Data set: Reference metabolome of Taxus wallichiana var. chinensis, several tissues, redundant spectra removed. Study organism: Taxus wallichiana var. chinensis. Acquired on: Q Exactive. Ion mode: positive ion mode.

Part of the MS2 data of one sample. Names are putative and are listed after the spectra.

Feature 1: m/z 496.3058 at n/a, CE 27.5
strong (>30%): 107.0496 [C7H7O+] 149.0598 [C9H9O2+] 180.1019 [C10H14NO2+] 496.3046 [C30H42NO5+ precursor]
medium (5-30%): 79.0548 [C6H7+] 120.0810 [C8H10N+]
Feature 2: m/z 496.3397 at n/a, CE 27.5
strong (>30%): 86.0971 [C5H12N+] 104.1074 [C5H14NO+] 184.0733 [C5H15NO4P+] 496.3396 [C24H51NO7P+ precursor]
medium (5-30%): 60.0817 [C3H10N+] 124.9999 [C2H6O4P+] 478.3302 [C24H49NO6P+ (loss of H2O)]
weak (<5%): 71.0737
Feature 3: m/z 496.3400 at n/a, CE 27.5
strong (>30%): 184.0733 [C5H15NO4P+]
medium (5-30%): 86.0971 [C5H12N+] 125.0000 [C2H6O4P+] 496.3389 [C24H51NO7P+ precursor]
weak (<5%): 60.0817 [C3H10N+] 104.1072
Feature 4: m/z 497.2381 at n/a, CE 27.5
strong (>30%): 317.1745 [C19H25O4+] 335.1850 [C19H27O5+] 497.2380 [C25H37O10+ precursor]
medium (5-30%): 85.0288 [C4H5O2+] 169.1012 [C13H13+] 211.1117 [C15H15O+] 213.0906 [C14H13O2+] 231.1022 [C14H15O3+] 271.1687 [C18H23O2+] 299.1636 [C19H23O3+]
weak (<5%): 69.0341 97.0289 109.1014 187.1127 195.1175 241.1225 253.1585 259.1334 [C16H19O3+]
Feature 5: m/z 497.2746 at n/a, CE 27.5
strong (>30%): 299.2005 [C20H27O2+] 317.2108 [C20H29O3+]
medium (5-30%): 97.0653 [C6H9O+] 109.1015 [C8H13+] 119.0857 [C9H11+] 133.1012 [C10H13+] 135.0806 [C9H11O+] 137.0957 [C9H13O+] 143.0852 [C11H11+] 145.1011 [C11H13+] 149.0959 [C10H13O+] 151.1116 [C10H15O+] 157.1011 [C12H13+] 159.1170 [C12H15+] 255.1734 259.1682 281.1903 335.2212 [C20H31O4+]

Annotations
1 (496.3058): Ion formula probably C30H42NO5+.
2 (496.3397): Lipid: LPC 16:0 (C24H50NO7P, [M+H]+).
3 (496.3400): Lipid: LPC 16:0 (C24H50NO7P, [M+H]+).
4 (497.2381): The ion is C25H37O10+.
5 (497.2746): The ion is C26H41O9+.
